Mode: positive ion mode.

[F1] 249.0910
(178.0782, 60); (191.0845, 22); (193.1009, 46) "C15H13+ loss of C2O2"; (202.0778, 324) "C16H10+•"; (203.0854, 299) "C16H11+ loss of CH2O2"; (204.0887, 37); (206.0729, 70); (207.0799, 66) "C15H11O+ loss of C2H2O"; (219.0805, 69) "C16H11O+ loss of CH2O"; (220.0874, 36); (221.0957, 265) "C16H13O+ loss of CO"; (222.0977, 35); (231.0808, 999) "C17H11O+ loss of H2O"; (232.0847, 192); (235.0768, 71); (247.0747, 52); (249.0899, 252) "C17H13O2+ (precursor)"
ID: The ion is C17H13O2+. Eluted at 3.6 min.

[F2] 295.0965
(107.0494, 108) "C7H7O+"; (145.0651, 78) "C10H9O+"; (173.0598, 158) "C11H9O2+"; (179.0851, 122) "C14H11+"; (197.0961, 100) "C14H13O+ loss of C4H2O3"; (207.0805, 200) "C15H11O+ loss of C3H4O3"; (210.0678, 134) "C14H10O2+•"; (221.0959, 395) "C16H13O+ loss of C2H2O3"; (225.0909, 569) "C15H13O2+ loss of C3H2O2"; (226.0937, 75); (239.1067, 82) "C16H15O2+ loss of C2O2"; (249.0911, 649) "C17H13O2+ loss of CH2O2"; (250.0948, 113); (253.0849, 84); (267.1015, 999) "C17H15O3+ loss of CO"; (268.1049, 202); (277.0863, 231) "C18H13O3+ loss of H2O"; (295.0963, 312) "C18H15O4+ (precursor)"
ID: The ion is C18H15O4+. Eluted at 3.7 min.

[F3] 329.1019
(107.0491, 181) "C7H7O+"; (131.0484, 142) "C9H7O+"; (145.0645, 148) "C10H9O+"; (157.0649, 96) "C11H9O+"; (181.0654, 228) "C13H9O+"; (199.0759, 495) "C13H11O2+"; (207.0808, 130) "C15H11O+"; (209.0586, 96); (209.0932, 153); (219.0818, 291); (221.0958, 379) "C16H13O+"; (225.0910, 685) "C15H13O2+"; (231.0804, 322) "C17H11O+ loss of CH6O5"; (237.0917, 314) "C16H13O2+ loss of C2H4O4"; (247.0753, 251) "C17H11O2+ loss of CH6O4"; (249.0906, 999) "C17H13O2+ loss of CH4O4"; (250.0941, 115); (265.0856, 214) "C17H13O3+ loss of CH2O2 + H2O"
ID: C18H17O6+; most likely C18H16O6 as [M+H]+. No structure assigned. Eluted at 3.7 min.

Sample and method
Organism: Ceratotherium simum simum
Instrument: maXis
Study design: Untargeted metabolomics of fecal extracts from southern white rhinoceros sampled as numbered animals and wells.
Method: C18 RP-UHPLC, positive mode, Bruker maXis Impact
Material: feces
Extract: methanol
Title: SD Zoo - TheWilds - Maxis
Tags: Rhino, fecal
